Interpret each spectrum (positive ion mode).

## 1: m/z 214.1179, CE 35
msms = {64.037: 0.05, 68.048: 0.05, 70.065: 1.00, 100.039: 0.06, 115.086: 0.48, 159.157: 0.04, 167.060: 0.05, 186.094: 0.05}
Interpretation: Ion C9H16N3O3+, likely [M+H]+ of C9H15N3O3; structure open. Class: Carboxylic acids and derivatives. Retention 264 s.
Peak formulas, by exact mass: 115.086: C5H11N2O+ loss of C4H5NO2; 100.039: C4H6NO2+ loss of C5H10N2O; 70.065: C4H8N+ loss of C5H8N2O3
Possible structures for C9H15N3O3 [M+H]+ (probability): 1-(2-acetamidoacetyl)pyrrolidine-2-carboxamide, CC(=O)NCC(=O)N1CCCC1C(N)=O, p=46%; not listed, p=54%

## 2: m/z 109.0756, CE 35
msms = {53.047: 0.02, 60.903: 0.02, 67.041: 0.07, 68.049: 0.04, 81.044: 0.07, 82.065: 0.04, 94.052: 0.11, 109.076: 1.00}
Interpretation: Composition C6H9N2+; not identified further. Retention 265 s.
Peak formulas, by exact mass: 109.076: C6H9N2+ precursor; 94.052: C5H6N2+•; 82.065: C5H8N+ loss of HCN; 81.044: C4H5N2+ loss of C2H4; 68.049: C4H6N+ loss of C2H3N

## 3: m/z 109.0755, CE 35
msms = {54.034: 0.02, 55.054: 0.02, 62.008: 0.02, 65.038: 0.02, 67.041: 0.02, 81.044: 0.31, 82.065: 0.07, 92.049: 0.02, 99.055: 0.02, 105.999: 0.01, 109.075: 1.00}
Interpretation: Composition C6H9N2+; not identified further. Retention 262 s.
Peak formulas, by exact mass: 109.075: C6H9N2+ precursor; 92.049: C6H6N+ loss of NH3; 82.065: C5H8N+ loss of HCN; 81.044: C4H5N2+ loss of C2H4; 65.038: C5H5+ loss of CH4N2; 55.054: C4H7+ loss of C2H2N2; 54.034: C3H4N+ loss of C3H5N

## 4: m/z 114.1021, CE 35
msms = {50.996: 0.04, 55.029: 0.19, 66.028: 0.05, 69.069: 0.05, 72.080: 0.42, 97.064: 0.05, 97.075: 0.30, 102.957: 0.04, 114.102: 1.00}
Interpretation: Ion C5H12N3+, likely [M+H]+ of C5H11N3; structure open. Retention 260 s.
Peak formulas, by exact mass: 114.102: C5H12N3+ precursor; 97.075: C5H9N2+ loss of NH3; 72.080: C4H10N+ loss of CH2N2; 55.029: C2H3N2+ loss of C3H9N
Possible structures for C5H11N3 [M+H]+ (probability): pyrrolidine-1-carboximidamide, N=C(N)N1CCCC1, p=45%; 4,5,6,7-tetrahydro-1H-1,3-diazepin-2-amine, NC1=NCCCCN1, p=4%; not listed, p=51%

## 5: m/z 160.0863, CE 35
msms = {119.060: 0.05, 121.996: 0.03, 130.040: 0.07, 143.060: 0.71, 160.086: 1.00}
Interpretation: Ion C9H10N3+, likely [M+H]+ of C9H9N3; structure open. Retention 262 s.
Peak formulas, by exact mass: 160.086: C9H10N3+ precursor; 143.060: C9H7N2+ loss of NH3; 130.040: C7H4N3+ loss of C2H6; 119.060: C7H7N2+ loss of C2H3N
Possible structures for C9H9N3 [M+H]+ (probability): 4-methyl-2-quinazolinamine, Cc1nc(N)nc2ccccc12, p=28%; N'-(2-cyanophenyl)ethanimidamide, CC(N)=Nc1ccccc1C#N, p=4%; not listed, p=68%

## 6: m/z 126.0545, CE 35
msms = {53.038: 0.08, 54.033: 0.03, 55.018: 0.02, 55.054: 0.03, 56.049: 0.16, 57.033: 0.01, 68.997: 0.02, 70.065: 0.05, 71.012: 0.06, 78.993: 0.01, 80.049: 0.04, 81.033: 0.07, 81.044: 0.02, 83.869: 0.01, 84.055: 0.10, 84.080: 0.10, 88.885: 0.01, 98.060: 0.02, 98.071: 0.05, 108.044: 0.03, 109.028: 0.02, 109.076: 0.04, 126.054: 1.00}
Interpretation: Ion C6H8NO2+, likely [M+H]+ of C6H7NO2; structure open. Retention 260 s.
Peak formulas, by exact mass: 126.054: C6H8NO2+ precursor; 109.028: C6H5O2+ loss of NH3; 108.044: C6H6NO+ loss of H2O; 98.060: C5H8NO+ loss of CO; 81.033: C5H5O+ loss of CH3NO; 80.049: C5H6N+ loss of CH2O2; 71.012: C3H3O2+ loss of C3H5N; 70.065: C4H8N+ loss of C2O2; 68.997: C3HO2+ loss of C3H7N; 57.033: C3H5O+ loss of C3H3NO; 56.049: C3H6N+ loss of C3H2O2; 55.054: C4H7+ loss of C2HNO2; 55.018: C3H3O+ loss of C3H5NO; 54.033: C3H4N+ loss of C3H4O2; 53.038: C4H5+ loss of C2H3NO2
Possible structures for C6H7NO2 [M+H]+ (probability): 2-methyl-4H-1,4-oxazepin-5-one, CC1=CNC(=O)C=CO1, p=6%; Cc1occc(=O)c1N (in silico), p=4%; Cc1c(N)occc1=O (in silico), p=3%; not listed, p=87%

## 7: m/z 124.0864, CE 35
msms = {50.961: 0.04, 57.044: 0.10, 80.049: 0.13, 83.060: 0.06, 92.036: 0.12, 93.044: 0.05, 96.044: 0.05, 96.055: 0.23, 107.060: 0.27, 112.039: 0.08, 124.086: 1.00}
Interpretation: Composition C6H10N3+; not identified further. Retention 261 s.
Peak formulas, by exact mass: 124.086: C6H10N3+ precursor; 107.060: C6H7N2+ loss of NH3; 96.055: C4H6N3+ loss of C2H4; 93.044: C5H5N2+ loss of CH5N; 92.036: C5H4N2+•; 83.060: C4H7N2+ loss of C2H3N; 80.049: C5H6N+ loss of CH4N2; 57.044: C2H5N2+ loss of C4H5N

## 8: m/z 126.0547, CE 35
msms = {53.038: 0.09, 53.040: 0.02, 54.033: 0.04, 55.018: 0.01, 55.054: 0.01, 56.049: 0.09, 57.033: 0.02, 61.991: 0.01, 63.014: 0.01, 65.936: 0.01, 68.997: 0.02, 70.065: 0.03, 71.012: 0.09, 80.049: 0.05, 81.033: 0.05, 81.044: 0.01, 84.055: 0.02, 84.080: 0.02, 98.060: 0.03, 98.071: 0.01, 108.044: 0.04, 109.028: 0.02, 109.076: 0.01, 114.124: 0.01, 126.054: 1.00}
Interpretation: Composition C6H8NO2+; not identified further. Retention 263 s.
Peak formulas, by exact mass: 126.054: C6H8NO2+ precursor; 109.028: C6H5O2+ loss of NH3; 108.044: C6H6NO+ loss of H2O; 98.060: C5H8NO+ loss of CO; 81.033: C5H5O+ loss of CH3NO; 80.049: C5H6N+ loss of CH2O2; 71.012: C3H3O2+ loss of C3H5N; 70.065: C4H8N+ loss of C2O2; 68.997: C3HO2+ loss of C3H7N; 57.033: C3H5O+ loss of C3H3NO; 56.049: C3H6N+ loss of C3H2O2; 55.054: C4H7+ loss of C2HNO2; 55.018: C3H3O+ loss of C3H5NO; 54.033: C3H4N+ loss of C3H4O2; 53.038: C4H5+ loss of C2H3NO2

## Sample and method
Source: Homo sapiens
MS platform: Obitrap ID-X Tribrid
Sample metadata: material: tibial bone; time: 219 days post-mortem; clinical group: deceased body donor; method: HILIC, positive ESI, metabolomics; decomposition stage: Skeletonised
Data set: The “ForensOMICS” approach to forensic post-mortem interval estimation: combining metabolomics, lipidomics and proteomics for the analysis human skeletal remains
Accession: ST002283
